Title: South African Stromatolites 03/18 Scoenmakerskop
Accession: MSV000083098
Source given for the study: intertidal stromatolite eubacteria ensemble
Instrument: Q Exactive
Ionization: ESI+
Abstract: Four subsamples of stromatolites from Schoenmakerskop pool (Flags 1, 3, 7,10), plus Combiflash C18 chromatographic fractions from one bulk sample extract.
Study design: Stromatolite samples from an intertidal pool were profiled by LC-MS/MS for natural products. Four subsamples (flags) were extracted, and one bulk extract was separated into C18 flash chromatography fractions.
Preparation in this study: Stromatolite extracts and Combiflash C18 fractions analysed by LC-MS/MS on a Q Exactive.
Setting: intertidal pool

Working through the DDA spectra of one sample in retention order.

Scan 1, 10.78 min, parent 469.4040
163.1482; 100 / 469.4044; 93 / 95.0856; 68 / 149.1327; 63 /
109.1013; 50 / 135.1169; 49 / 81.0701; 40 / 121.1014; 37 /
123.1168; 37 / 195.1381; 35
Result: C32H53O2+; most likely C32H52O2 as [M+H]+. No structure assigned. Likely class: Prenol lipids. Confidence 0.73.
Annotated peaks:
  81.0701 = C6H9+
  95.0856 = C7H11+
  109.1013 = C8H13+
  121.1014 = C9H13+
  123.1168 = C9H15+
  135.1169 = C10H15+
  149.1327 = C11H17+
  163.1482 = C12H19+
  195.1381 = C12H19O2+
  469.4044 = C32H53O2+ precursor

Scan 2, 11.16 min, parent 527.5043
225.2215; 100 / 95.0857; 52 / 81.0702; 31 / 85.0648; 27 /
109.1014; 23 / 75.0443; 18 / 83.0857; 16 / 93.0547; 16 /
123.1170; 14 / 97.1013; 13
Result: Ion formula C33H67O4+; adduct and structure open. Confidence 0.98.
Annotated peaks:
  75.0443 = C3H7O2+
  81.0702 = C6H9+
  83.0857 = C6H11+
  85.0648 = C5H9O+
  93.0547 = C3H9O3+
  95.0857 = C7H11+
  97.1013 = C7H13+
  109.1014 = C8H13+
  123.1170 = C9H15+
  225.2215 = C15H29O+

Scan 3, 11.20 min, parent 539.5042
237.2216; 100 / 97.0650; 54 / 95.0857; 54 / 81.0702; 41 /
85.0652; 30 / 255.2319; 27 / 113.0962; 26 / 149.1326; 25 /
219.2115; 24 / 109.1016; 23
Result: Ion formula C34H67O4+; adduct and structure open. Likely class: Glycerolipids. Confidence 0.99.
Annotated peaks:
  81.0702 = C6H9+
  85.0652 = C5H9O+
  95.0857 = C7H11+
  97.0650 = C6H9O+
  109.1016 = C8H13+
  113.0962 = C7H13O+
  149.1326 = C11H17+
  219.2115 = C16H27+
  237.2216 = C16H29O+
  255.2319 = C16H31O2+

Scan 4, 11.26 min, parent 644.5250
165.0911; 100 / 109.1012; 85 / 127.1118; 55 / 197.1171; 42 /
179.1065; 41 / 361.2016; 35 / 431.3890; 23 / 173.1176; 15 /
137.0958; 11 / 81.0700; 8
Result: Ion formula probably C40H70NO5+. Another ion of the same compound would help confirm this. Confidence 0.55.
Annotated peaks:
  81.0700 = C6H9+
  109.1012 = C8H13+
  127.1118 = C8H15O+
  137.0958 = C9H13O+
  165.0911 = C10H13O2+
  173.1176 = C9H17O3+
  179.1065 = C11H15O2+
  197.1171 = C11H17O3+
  361.2016 = C21H29O5+
  431.3890 = C29H51O2+

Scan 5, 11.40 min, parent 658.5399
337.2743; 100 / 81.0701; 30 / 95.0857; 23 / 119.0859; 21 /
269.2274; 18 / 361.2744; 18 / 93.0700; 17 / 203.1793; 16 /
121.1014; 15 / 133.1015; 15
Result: [M+NH4]+ of DG 18:2_20:4, C41H68O5 (rule-based lipid annotation). Chain lengths come from the fragments; sn-positions and double-bond positions are open.
Annotated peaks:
  81.0701 = C6H9+
  93.0700 = C7H9+
  95.0857 = C7H11+
  119.0859 = C9H11+
  121.1014 = C9H13+
  133.1015 = C10H13+
  203.1793 = C15H23+
  269.2274 = C20H29+
  337.2743 = C21H37O3+
  361.2744 = C23H37O3+

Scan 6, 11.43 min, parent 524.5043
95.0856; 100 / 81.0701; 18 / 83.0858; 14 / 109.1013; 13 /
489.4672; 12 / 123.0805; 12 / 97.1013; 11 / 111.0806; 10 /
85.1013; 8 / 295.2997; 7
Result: C33H66NO3+; most likely C33H62O3 as [M+NH4]+. No structure assigned. Confidence 0.82.
Annotated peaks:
  81.0701 = C6H9+
  83.0858 = C6H11+
  85.1013 = C6H13+
  95.0856 = C7H11+
  97.1013 = C7H13+
  109.1013 = C8H13+
  111.0806 = C7H11O+
  123.0805 = C8H11O+
  295.2997 = C20H39O+
  489.4672 = C33H61O2+ loss of H2O + NH3

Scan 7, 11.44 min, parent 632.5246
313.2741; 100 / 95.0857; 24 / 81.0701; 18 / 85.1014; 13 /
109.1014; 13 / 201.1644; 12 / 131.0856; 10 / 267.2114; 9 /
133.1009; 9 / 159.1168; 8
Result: Ion formula probably C39H70NO5+.
Annotated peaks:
  81.0701 = C6H9+
  85.1014 = C6H13+
  95.0857 = C7H11+
  109.1014 = C8H13+
  131.0856 = C10H11+
  133.1009 = C10H13+
  159.1168 = C12H15+
  201.1644 = C15H21+
  267.2114 = C20H27+
  313.2741 = C19H37O3+

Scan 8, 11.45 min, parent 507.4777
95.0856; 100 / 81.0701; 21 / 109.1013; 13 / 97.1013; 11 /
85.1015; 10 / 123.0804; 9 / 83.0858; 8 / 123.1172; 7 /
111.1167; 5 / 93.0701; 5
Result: Ion formula probably C33H63O3+. Confidence 0.80.
Annotated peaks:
  81.0701 = C6H9+
  83.0858 = C6H11+
  85.1015 = C6H13+
  93.0701 = C7H9+
  95.0856 = C7H11+
  97.1013 = C7H13+
  109.1013 = C8H13+
  111.1167 = C8H15+
  123.0804 = C8H11O+
  123.1172 = C9H15+

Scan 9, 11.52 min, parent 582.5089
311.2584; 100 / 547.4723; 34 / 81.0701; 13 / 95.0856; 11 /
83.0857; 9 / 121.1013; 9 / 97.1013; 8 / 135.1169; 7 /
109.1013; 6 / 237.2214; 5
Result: DG 16:1_16:1, C35H64O5, [M+NH4]+; diacylglycerol by its class-specific fragments. Double-bond positions are not determined.
Annotated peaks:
  81.0701 = C6H9+
  83.0857 = C6H11+
  95.0856 = C7H11+
  97.1013 = C7H13+
  109.1013 = C8H13+
  121.1013 = C9H13+
  135.1169 = C10H15+
  237.2214 = C16H29O+
  311.2584 = C19H35O3+
  547.4723 = C35H63O4+ loss of H2O + NH3

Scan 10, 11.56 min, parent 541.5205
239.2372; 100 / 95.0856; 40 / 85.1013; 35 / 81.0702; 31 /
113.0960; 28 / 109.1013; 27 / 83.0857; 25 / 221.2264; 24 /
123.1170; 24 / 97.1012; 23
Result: Ion formula C34H69O4+; adduct and structure open. Confidence 1.00.
Annotated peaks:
  81.0702 = C6H9+
  83.0857 = C6H11+
  85.1013 = C6H13+
  95.0856 = C7H11+
  97.1012 = C7H13+
  109.1013 = C8H13+
  113.0960 = C7H13O+
  123.1170 = C9H15+
  221.2264 = C16H29+
  239.2372 = C16H31O+

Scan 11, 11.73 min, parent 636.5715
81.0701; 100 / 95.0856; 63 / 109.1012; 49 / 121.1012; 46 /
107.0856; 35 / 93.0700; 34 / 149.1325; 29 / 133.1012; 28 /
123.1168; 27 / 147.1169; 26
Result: C43H74NO2+; most likely C43H70O2 as [M+NH4]+. No structure assigned. Confidence 0.75.
Annotated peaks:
  81.0701 = C6H9+
  93.0700 = C7H9+
  95.0856 = C7H11+
  107.0856 = C8H11+
  109.1012 = C8H13+
  121.1012 = C9H13+
  123.1168 = C9H15+
  133.1012 = C10H13+
  147.1169 = C11H15+
  149.1325 = C11H17+

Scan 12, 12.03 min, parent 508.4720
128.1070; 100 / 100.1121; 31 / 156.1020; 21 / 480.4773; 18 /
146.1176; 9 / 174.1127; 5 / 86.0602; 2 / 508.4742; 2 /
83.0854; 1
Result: Precursor ion composition C32H62NO3+; no structure assigned.
Annotated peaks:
  100.1121 = C6H14N+
  128.1070 = C7H14NO+
  146.1176 = C7H16NO2+
  156.1020 = C8H14NO2+
  174.1127 = C8H16NO3+
  480.4773 = C31H62NO2+ loss of CO
  508.4742 = C32H62NO3+ precursor

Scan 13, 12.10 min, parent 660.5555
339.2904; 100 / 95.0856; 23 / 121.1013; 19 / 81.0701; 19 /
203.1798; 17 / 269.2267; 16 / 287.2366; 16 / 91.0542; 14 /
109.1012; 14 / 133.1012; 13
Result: [M+NH4]+ of DG 18:1_20:4, C41H70O5 (rule-based lipid annotation).
Annotated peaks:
  81.0701 = C6H9+
  91.0542 = C7H7+
  95.0856 = C7H11+
  109.1012 = C8H13+
  121.1013 = C9H13+
  133.1012 = C10H13+
  203.1798 = C15H23+
  269.2267 = C20H29+
  287.2366 = C20H31O+
  339.2904 = C21H39O3+

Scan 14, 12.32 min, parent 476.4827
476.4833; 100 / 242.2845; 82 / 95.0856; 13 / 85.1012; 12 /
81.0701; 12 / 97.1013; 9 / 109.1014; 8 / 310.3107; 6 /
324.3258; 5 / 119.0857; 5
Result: Ion formula probably C32H62NO+. Confidence 0.81.
Annotated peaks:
  81.0701 = C6H9+
  85.1012 = C6H13+
  95.0856 = C7H11+
  97.1013 = C7H13+
  109.1014 = C8H13+
  119.0857 = C9H11+
  242.2845 = C16H36N+
  310.3107 = C20H40NO+
  324.3258 = C21H42NO+
  476.4833 = C32H62NO+ precursor

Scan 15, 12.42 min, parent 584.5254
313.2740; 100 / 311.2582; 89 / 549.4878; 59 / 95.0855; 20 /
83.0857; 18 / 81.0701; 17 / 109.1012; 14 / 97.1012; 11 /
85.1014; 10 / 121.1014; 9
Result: Level 3: DG 16:0_16:1 | C35H66O5 | [M+NH4]+.
Annotated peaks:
  81.0701 = C6H9+
  83.0857 = C6H11+
  85.1014 = C6H13+
  95.0855 = C7H11+
  97.1012 = C7H13+
  109.1012 = C8H13+
  121.1014 = C9H13+
  311.2582 = C19H35O3+
  313.2740 = C19H37O3+
  549.4878 = C35H65O4+ loss of H2O + NH3

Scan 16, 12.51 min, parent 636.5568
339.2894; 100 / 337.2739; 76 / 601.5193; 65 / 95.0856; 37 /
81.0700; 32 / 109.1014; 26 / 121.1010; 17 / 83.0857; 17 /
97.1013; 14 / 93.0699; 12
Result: Lipid: DG 18:1_18:2 (C39H70O5, [M+NH4]+).
Annotated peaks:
  81.0700 = C6H9+
  83.0857 = C6H11+
  93.0699 = C7H9+
  95.0856 = C7H11+
  97.1013 = C7H13+
  109.1014 = C8H13+
  121.1010 = C9H13+
  337.2739 = C21H37O3+
  339.2894 = C21H39O3+
  601.5193 = C39H69O4+ loss of H2O + NH3
